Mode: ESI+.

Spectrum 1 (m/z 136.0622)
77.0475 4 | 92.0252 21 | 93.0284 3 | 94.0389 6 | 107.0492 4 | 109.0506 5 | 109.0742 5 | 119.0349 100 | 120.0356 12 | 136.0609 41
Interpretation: Composition C5H6N5+; not identified further. It comes off at 46 s.
Peak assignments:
  136.0609 C5H6N5+ (precursor)
  119.0349 C5H3N4+ loss of NH3
  109.0506 C4H5N4+ loss of HCN
  94.0389 C4H4N3+ loss of CH2N2
  92.0252 C4H2N3+ loss of CH4N2

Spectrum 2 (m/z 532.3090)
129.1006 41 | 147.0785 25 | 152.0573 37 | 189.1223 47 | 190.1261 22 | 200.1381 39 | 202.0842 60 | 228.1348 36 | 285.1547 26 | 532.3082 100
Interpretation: Likely formula C22H41N7O8 ([M+H]+, ion C22H42N7O8+). Likely class: Carboxylic acids and derivatives. It comes off at 47 s.
Peak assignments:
  532.3082 C22H42N7O8+ (precursor)
  228.1348 C10H18N3O3+
  202.0842 C8H8N7+
  189.1223 C8H17N2O3+
  152.0573 C5H6N5O+
  147.0785 C8H9N3+•

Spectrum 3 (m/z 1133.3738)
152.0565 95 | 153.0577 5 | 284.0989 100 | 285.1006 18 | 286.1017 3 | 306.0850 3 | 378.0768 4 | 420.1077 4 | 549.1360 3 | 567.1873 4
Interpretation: No annotation. It comes off at 52 s.

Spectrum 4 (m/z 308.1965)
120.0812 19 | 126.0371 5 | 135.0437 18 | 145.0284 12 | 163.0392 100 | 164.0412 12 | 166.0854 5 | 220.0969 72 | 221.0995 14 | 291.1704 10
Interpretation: Likely formula C16H25N3O3 ([M+H]+, ion C16H26N3O3+). It comes off at 59 s.
Candidates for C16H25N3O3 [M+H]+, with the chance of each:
  N-caffeoylspermidine, NCCCCNCCCNC(=O)C=Cc1ccc(O)c(O)c1: 0.33
  NCCCNCCCCNC(=O)C=Cc1ccc(O)c(O)c1 (in silico): 0.14
  something else: 0.53
Peak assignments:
  291.1704 C16H23N2O3+ loss of NH3
  220.0969 C12H14NO3+ loss of C4H12N2
  166.0854 C9H12NO2+ loss of C7H14N2O
  163.0392 C9H7O3+ loss of C7H19N3
  145.0284 C9H5O2+ loss of C7H21N3O
  135.0437 C8H7O2+ loss of C8H19N3O

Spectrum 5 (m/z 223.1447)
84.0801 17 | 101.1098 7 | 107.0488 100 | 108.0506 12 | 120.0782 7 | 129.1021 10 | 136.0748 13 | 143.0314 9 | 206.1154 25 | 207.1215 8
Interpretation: Composition C12H19N2O2+; not identified further. It comes off at 59 s.
Peak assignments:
  136.0748 C8H10NO+ loss of C4H9NO
  107.0488 C7H7O+ loss of C5H12N2O
  84.0801 C5H10N+ loss of C7H9NO2

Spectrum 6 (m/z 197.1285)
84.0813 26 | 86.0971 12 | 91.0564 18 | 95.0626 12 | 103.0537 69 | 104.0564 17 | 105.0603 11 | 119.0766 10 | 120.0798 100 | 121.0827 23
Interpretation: Composition C10H17N2O2+; not identified further. It comes off at 72 s.
Peak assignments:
  103.0537 C8H7+ loss of C2H10N2O2
  86.0971 C5H12N+ loss of C5H5NO2
  84.0813 C5H10N+ loss of C5H7NO2

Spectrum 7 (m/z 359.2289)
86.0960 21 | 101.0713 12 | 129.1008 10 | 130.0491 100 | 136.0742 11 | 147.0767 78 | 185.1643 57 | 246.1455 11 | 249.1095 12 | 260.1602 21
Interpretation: Likely formula C16H30N4O5 ([M+H]+, ion C16H31N4O5+). It comes off at 85 s.
Candidates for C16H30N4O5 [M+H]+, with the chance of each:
  Val-Leu-Gln, CC(C)CC(NC(=O)C(N)C(C)C)C(=O)NC(CCC(N)=O)C(=O)O: 0.30
  Val-Ile-Gln, CCC(C)C(NC(=O)C(N)C(C)C)C(=O)NC(CCC(N)=O)C(=O)O: 0.11
  something else: 0.59
Peak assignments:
  260.1602 C11H22N3O4+ loss of C5H9NO
  246.1455 C10H20N3O4+ loss of C6H11NO
  185.1643 C10H21N2O+ loss of C6H10N2O4
  147.0767 C5H11N2O3+
  136.0742 C6H8N4+•
  130.0491 C5H8NO3+
  101.0713 C4H9N2O+
  86.0960 C5H12N+

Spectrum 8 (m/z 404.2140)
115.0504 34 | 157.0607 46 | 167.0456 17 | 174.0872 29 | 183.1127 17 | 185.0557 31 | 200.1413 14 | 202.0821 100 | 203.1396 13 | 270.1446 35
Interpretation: Likely formula C16H29N5O7 ([M+H]+, ion C16H30N5O7+). It comes off at 86 s.
Candidates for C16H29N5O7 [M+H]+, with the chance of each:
  CC(C)CC(NC(=O)C(CC(N)=O)NC(=O)C(N)CO)C(=O)NC(C)C(=O)O (in silico): 0.12
  CCC(C)C(NC(=O)C(CC(N)=O)NC(=O)C(N)CO)C(=O)NC(C)C(=O)O (in silico): 0.04
  something else: 0.84
Peak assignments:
  270.1446 C12H20N3O4+ loss of C4H10N2O3
  203.1396 C9H19N2O3+
  202.0821 C7H12N3O4+
  185.0557 C7H9N2O4+
  183.1127 C9H15N2O2+
  174.0872 C6H12N3O3+
  167.0456 C7H7N2O3+
  157.0607 C6H9N2O3+
  115.0504 C4H7N2O2+

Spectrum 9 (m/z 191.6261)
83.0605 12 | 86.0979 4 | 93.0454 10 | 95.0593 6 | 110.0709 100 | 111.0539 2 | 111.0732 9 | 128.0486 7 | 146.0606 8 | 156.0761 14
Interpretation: Unassigned. It comes off at 110 s.

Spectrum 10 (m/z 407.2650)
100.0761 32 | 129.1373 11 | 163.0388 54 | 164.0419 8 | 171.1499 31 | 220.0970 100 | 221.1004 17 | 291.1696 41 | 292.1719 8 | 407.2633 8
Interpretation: Likely formula C21H34N4O4 ([M+H]+, ion C21H35N4O4+). It comes off at 115 s.
Peak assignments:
  407.2633 C21H35N4O4+ (precursor)
  291.1696 C16H23N2O3+ loss of C5H12N2O
  220.0970 C12H14NO3+ loss of C9H21N3O
  171.1499 C9H19N2O+
  163.0388 C9H7O3+
  129.1373 C7H17N2+
  100.0761 C5H10NO+

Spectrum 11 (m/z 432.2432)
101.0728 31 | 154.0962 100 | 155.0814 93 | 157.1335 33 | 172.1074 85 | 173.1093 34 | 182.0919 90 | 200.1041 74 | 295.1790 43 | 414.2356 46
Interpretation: Likely formula C18H33N5O7 ([M+H]+, ion C18H34N5O7+). It comes off at 125 s.
Candidates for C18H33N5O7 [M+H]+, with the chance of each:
  CC(C)CC(NC(=O)C(C)NC(=O)C(N)CCC(N)=O)C(=O)NC(C(=O)O)C(C)O (in silico): 0.12
  CCC(C)C(NC(=O)C(C)NC(=O)C(N)CCC(N)=O)C(=O)NC(C(=O)O)C(C)O (in silico): 0.04
  something else: 0.84
Peak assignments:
  414.2356 C18H32N5O6+ loss of H2O
  182.0919 C8H12N3O2+
  172.1074 C7H14N3O2+
  157.1335 C8H17N2O+
  155.0814 C7H11N2O2+
  154.0962 C7H12N3O+

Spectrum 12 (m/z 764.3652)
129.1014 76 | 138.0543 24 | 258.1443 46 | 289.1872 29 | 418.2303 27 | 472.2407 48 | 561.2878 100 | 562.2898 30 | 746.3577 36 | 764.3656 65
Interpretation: Likely formula C31H53N7O15 ([M+H]+, ion C31H54N7O15+). It comes off at 139 s.
Candidates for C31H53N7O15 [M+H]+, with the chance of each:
  CC(=O)NC1C(O)OC(CO)C(O)C1OC(C)C(=O)NC(C)C(=O)NC(CCC(=O)NC(CCCCN)C(=O)NC(C)C(=O)NC(C)C(=O)O)C(=O)O: 0.62
  something else: 0.38
Peak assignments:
  764.3656 C31H54N7O15+ (precursor)
  746.3577 C31H52N7O14+ loss of H2O
  561.2878 C23H41N6O10+
  289.1872 C12H25N4O4+
  138.0543 C7H8NO2+

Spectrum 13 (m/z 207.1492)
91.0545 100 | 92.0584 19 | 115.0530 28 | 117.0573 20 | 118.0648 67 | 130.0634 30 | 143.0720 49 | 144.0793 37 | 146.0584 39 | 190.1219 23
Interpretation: Likely formula C12H18N2O ([M+H]+, ion C12H19N2O+). It comes off at 142 s.
Peak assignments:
  190.1219 C12H16NO+ loss of NH3
  143.0720 C10H9N+•
  118.0648 C8H8N+ loss of C4H11NO
  117.0573 C8H7N+•
  115.0530 C9H7+ loss of C3H12N2O
  91.0545 C7H7+ loss of C5H12N2O

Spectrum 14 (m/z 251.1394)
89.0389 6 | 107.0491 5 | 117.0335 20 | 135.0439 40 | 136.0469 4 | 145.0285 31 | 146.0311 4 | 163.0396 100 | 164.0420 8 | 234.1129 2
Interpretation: Composition C13H19N2O3+; not identified further. It comes off at 153 s.
Peak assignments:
  163.0396 C9H7O3+ loss of C4H12N2
  135.0439 C8H7O2+ loss of C5H12N2O
  117.0335 C8H5O+ loss of C5H14N2O2
  107.0491 C7H7O+ loss of C6H12N2O2
  89.0389 C7H5+ loss of C6H14N2O3

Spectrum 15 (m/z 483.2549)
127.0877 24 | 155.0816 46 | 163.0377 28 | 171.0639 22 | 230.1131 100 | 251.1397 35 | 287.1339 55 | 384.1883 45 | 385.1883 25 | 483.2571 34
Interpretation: Likely formula C21H34N6O7 ([M+H]+, ion C21H35N6O7+). It comes off at 158 s.
Candidates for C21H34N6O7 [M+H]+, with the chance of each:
  CC(C)C(N)C(=O)N1CCCC1C(=O)NCC(=O)N1CCCC1C(=O)NC(CC(N)=O)C(=O)O (in silico): 0.21
  something else: 0.79
Peak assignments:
  483.2571 C21H35N6O7+ (precursor)
  385.1883 C20H25N4O4+ loss of CH10N2O3
  384.1883 C16H26N5O6+ loss of C5H9NO
  287.1339 C11H19N4O5+ loss of C10H16N2O2
  251.1397 C13H19N2O3+
  230.1131 C9H16N3O4+
  155.0816 C7H11N2O2+
  127.0877 C6H11N2O+

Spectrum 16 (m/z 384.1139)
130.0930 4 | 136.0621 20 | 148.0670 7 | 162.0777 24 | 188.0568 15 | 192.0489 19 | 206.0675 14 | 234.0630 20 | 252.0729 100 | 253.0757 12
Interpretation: C14H17N5O8, [M+H]+: S-N6-succinyladenosine or an isomer (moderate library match). O=C(O)CC(Nc1ncnc2c1ncn2C1OC(CO)C(O)C1O)C(=O)O. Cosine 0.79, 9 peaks. It comes off at 168 s.
Peak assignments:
  252.0729 C9H10N5O4+ loss of C5H8O4
  234.0630 C9H8N5O3+ loss of C5H10O5
  206.0675 C8H8N5O2+ loss of C6H10O6
  188.0568 C8H6N5O+ loss of C6H12O7
  162.0777 C7H8N5+
  136.0621 C5H6N5+

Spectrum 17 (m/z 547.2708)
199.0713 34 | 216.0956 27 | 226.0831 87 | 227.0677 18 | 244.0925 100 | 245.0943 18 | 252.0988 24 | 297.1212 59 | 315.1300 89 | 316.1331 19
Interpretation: Likely formula C22H38N6O10 ([M+H]+, ion C22H39N6O10+). It comes off at 182 s.
Peak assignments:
  252.0988 C11H14N3O4+
  244.0925 C9H14N3O5+
  226.0831 C9H12N3O4+
  216.0956 C6H12N6O3+•

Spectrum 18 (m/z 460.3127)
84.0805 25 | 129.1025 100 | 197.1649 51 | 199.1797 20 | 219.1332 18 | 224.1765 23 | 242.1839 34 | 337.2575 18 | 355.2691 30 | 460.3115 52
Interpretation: Likely formula C21H41N5O6 ([M+H]+, ion C21H42N5O6+). It comes off at 187 s.
Peak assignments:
  460.3115 C21H42N5O6+ (precursor)
  355.2691 C18H35N4O3+ loss of C3H7NO3
  224.1765 C12H22N3O+
  219.1332 C9H19N2O4+
  199.1797 C11H23N2O+
  197.1649 C11H21N2O+
  84.0805 C5H10N+

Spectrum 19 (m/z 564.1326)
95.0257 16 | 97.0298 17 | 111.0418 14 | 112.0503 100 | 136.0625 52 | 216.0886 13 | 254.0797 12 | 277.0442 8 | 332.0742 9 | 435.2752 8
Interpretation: Not annotated. It comes off at 193 s.

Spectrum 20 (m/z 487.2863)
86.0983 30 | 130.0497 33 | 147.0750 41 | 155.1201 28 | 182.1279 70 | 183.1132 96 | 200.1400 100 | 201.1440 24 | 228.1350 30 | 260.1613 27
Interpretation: Likely formula C21H38N6O7 ([M+H]+, ion C21H39N6O7+). Likely class: Polypeptides. It comes off at 200 s.
Candidates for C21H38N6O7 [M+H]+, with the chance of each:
  CC(C)CC(NC(=O)C(NC(=O)C(N)CCC(N)=O)C(C)C)C(=O)NC(CCC(N)=O)C(=O)O (in silico): 0.11
  CCC(C)C(NC(=O)C(NC(=O)C(N)CCC(N)=O)C(C)C)C(=O)NC(CCC(N)=O)C(=O)O (in silico): 0.04
  something else: 0.85
Peak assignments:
  260.1613 C11H22N3O4+
  228.1350 C10H18N3O3+
  200.1400 C9H18N3O2+
  183.1132 C9H15N2O2+
  182.1279 C9H16N3O+
  130.0497 C5H8NO3+

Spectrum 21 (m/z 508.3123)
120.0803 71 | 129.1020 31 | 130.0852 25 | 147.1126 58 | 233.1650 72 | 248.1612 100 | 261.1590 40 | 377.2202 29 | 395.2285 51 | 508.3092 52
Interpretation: Likely formula C25H41N5O6 ([M+H]+, ion C25H42N5O6+). It comes off at 203 s.
Candidates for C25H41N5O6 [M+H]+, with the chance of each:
  CCC(C)C(N)C(=O)NC(Cc1ccccc1)C(=O)NC(C(=O)NC(CCCCN)C(=O)O)C(C)O (in silico): 0.12
  something else: 0.88
Peak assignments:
  508.3092 C25H42N5O6+ (precursor)
  395.2285 C19H31N4O5+ loss of C6H11NO
  261.1590 C15H21N2O2+
  248.1612 C10H22N3O4+
  233.1650 C14H21N2O+
  147.1126 C6H15N2O2+
  130.0852 C6H12NO2+

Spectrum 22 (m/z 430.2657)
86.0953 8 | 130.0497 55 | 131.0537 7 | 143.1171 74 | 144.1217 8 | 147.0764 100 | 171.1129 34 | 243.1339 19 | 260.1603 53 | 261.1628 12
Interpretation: Likely formula C19H35N5O6 ([M+H]+, ion C19H36N5O6+). It comes off at 207 s.
Candidates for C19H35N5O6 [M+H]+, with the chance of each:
  CC(C)CC(NC(=O)C(NC(=O)C(C)N)C(C)C)C(=O)NC(CCC(N)=O)C(=O)O (in silico): 0.09
  CCC(C)C(NC(=O)C(NC(=O)C(C)N)C(C)C)C(=O)NC(CCC(N)=O)C(=O)O (in silico): 0.03
  something else: 0.88
Peak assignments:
  260.1603 C11H22N3O4+ loss of C8H14N2O2
  243.1339 C11H19N2O4+ loss of C8H17N3O2
  171.1129 C8H15N2O2+
  147.0764 C5H11N2O3+
  143.1171 C7H15N2O+
  130.0497 C5H8NO3+
  86.0953 C5H12N+

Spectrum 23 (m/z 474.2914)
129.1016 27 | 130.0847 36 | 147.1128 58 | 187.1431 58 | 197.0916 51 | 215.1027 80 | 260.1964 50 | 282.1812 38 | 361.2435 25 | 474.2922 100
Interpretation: Likely formula C21H39N5O7 ([M+H]+, ion C21H40N5O7+). Likely class: Carboxylic acids and derivatives. It comes off at 217 s.
Candidates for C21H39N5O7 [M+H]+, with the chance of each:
  CC(=O)NC(C)C(=O)NC(C(=O)NC(CC(C)C)C(=O)NC(CCCCN)C(=O)O)C(C)O (in silico): 0.13
  something else: 0.87
Peak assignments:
  474.2922 C21H40N5O7+ (precursor)
  361.2435 C16H33N4O5+ loss of C5H7NO2
  282.1812 C14H24N3O3+ loss of C7H16N2O4
  260.1964 C12H26N3O3+
  215.1027 C9H15N2O4+
  197.0916 C9H13N2O3+
  187.1431 C9H19N2O2+
  147.1128 C6H15N2O2+

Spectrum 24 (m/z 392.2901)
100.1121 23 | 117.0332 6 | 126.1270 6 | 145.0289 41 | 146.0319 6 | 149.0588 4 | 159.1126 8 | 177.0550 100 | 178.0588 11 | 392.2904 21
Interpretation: Likely formula C22H37N3O3 ([M+H]+, ion C22H38N3O3+). It comes off at 218 s.
Candidates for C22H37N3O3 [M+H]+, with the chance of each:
  COc1cc(C=CC(=O)N(CCCCN(C)C)CCCCN(C)C)ccc1O (in silico): 0.21
  something else: 0.79
Peak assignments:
  392.2904 C22H38N3O3+ (precursor)
  177.0550 C10H9O3+
  159.1126 C7H15N2O2+
  145.0289 C9H5O2+
  126.1270 C8H16N+
  117.0332 C8H5O+
  100.1121 C6H14N+

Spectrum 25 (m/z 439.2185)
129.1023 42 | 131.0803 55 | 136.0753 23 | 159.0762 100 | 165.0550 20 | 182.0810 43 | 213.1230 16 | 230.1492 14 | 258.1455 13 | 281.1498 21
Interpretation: Likely formula C20H30N4O7 ([M+H]+, ion C20H31N4O7+). It comes off at 221 s.
Candidates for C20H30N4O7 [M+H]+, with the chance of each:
  CC(C)C(NC(=O)CNC(=O)C(N)C(C)O)C(=O)NC(Cc1ccc(O)cc1)C(=O)O (in silico): 0.18
  something else: 0.82
Peak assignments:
  281.1498 C14H21N2O4+ loss of C6H10N2O3
  258.1455 C11H20N3O4+ loss of C9H11NO3
  230.1492 C10H20N3O3+
  213.1230 C10H17N2O3+
  182.0810 C9H12NO3+
  165.0550 C9H9O3+
  159.0762 C6H11N2O3+
  136.0753 C8H10NO+
  131.0803 C5H11N2O2+

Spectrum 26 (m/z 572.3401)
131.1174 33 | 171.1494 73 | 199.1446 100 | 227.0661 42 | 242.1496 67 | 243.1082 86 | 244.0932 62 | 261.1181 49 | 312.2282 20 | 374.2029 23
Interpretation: Likely formula C25H45N7O8 ([M+H]+, ion C25H46N7O8+). It comes off at 224 s.
Peak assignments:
  374.2029 C15H28N5O6+ loss of C10H18N2O2
  312.2282 C16H30N3O3+
  261.1181 C9H17N4O5+
  242.1496 C11H20N3O3+
  199.1446 C10H19N2O2+
  171.1494 C9H19N2O+
  131.1174 C6H15N2O+

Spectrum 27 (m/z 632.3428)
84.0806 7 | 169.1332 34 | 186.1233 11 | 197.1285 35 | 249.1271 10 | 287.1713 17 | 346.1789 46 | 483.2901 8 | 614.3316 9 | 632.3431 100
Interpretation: Likely formula C27H49N7O8S ([M+H]+, ion C27H50N7O8S+). It comes off at 225 s.
Peak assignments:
  632.3431 C27H50N7O8S+ (precursor)
  614.3316 C27H48N7O7S+ loss of H2O
  287.1713 C12H23N4O4+
  197.1285 C10H17N2O2+
  186.1233 C8H16N3O2+
  169.1332 C9H17N2O+
  84.0806 C5H10N+

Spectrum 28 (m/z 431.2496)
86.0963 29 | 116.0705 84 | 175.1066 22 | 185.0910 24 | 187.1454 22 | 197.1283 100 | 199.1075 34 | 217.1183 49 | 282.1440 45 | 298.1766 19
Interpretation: Likely formula C19H34N4O7 ([M+H]+, ion C19H35N4O7+). It comes off at 233 s.
Candidates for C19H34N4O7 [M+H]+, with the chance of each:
  CC(C)CC(N)C(=O)NC(C(=O)NC(C(=O)N1CCCC1C(=O)O)C(C)O)C(C)O (in silico): 0.07
  CCC(C)C(N)C(=O)NC(C(=O)NC(C(=O)N1CCCC1C(=O)O)C(C)O)C(C)O (in silico): 0.04
  something else: 0.89
Peak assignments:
  298.1766 C14H24N3O4+ loss of C5H11NO3
  282.1440 C13H20N3O4+ loss of C6H15NO3
  217.1183 C9H17N2O4+
  199.1075 C9H15N2O3+
  197.1283 C10H17N2O2+
  187.1454 C9H19N2O2+
  185.0910 C8H13N2O3+
  175.1066 C7H15N2O3+
  116.0705 C5H10NO2+
  86.0963 C5H12N+

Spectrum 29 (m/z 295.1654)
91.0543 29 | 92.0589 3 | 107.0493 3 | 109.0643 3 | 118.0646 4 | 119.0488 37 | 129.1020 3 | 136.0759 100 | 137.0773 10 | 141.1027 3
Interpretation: C15H22N2O4, [M+H]+: H-Tyr-Leu-OH or an isomer (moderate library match). CC(C)CC(NC(=O)C(N)Cc1ccc(O)cc1)C(=O)O The isomer H-Tyr-Ile-OH (CCC(C)C(NC(=O)C(N)Cc1ccc(O)cc1)C(=O)O) fits about as well. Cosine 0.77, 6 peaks. It comes off at 235 s.
Peak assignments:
  136.0759 C8H10NO+ loss of C7H13NO3
  119.0488 C8H7O+ loss of C7H16N2O3
  91.0543 C7H7+

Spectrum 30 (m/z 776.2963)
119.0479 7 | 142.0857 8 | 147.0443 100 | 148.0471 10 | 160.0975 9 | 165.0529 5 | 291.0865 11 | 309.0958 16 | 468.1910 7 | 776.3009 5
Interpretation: Composition C34H50NO19+; not identified further. It comes off at 240 s.
Peak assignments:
  776.3009 C34H50NO19+ (precursor)
  468.1910 C15H34NO15+
  309.0958 C15H17O7+
  291.0865 C15H15O6+
  160.0975 C7H14NO3+
  147.0443 C9H7O2+
  142.0857 C7H12NO2+
  119.0479 C8H7O+

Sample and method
Organism: Solanum tuberosum
Acquired on: maXis Impact
Study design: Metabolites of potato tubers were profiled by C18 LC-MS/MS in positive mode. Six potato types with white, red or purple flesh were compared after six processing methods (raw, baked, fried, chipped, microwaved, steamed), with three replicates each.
Material: potato tuber
Strain: Atlantic
Treatment: Baked
Flesh color: White
Method: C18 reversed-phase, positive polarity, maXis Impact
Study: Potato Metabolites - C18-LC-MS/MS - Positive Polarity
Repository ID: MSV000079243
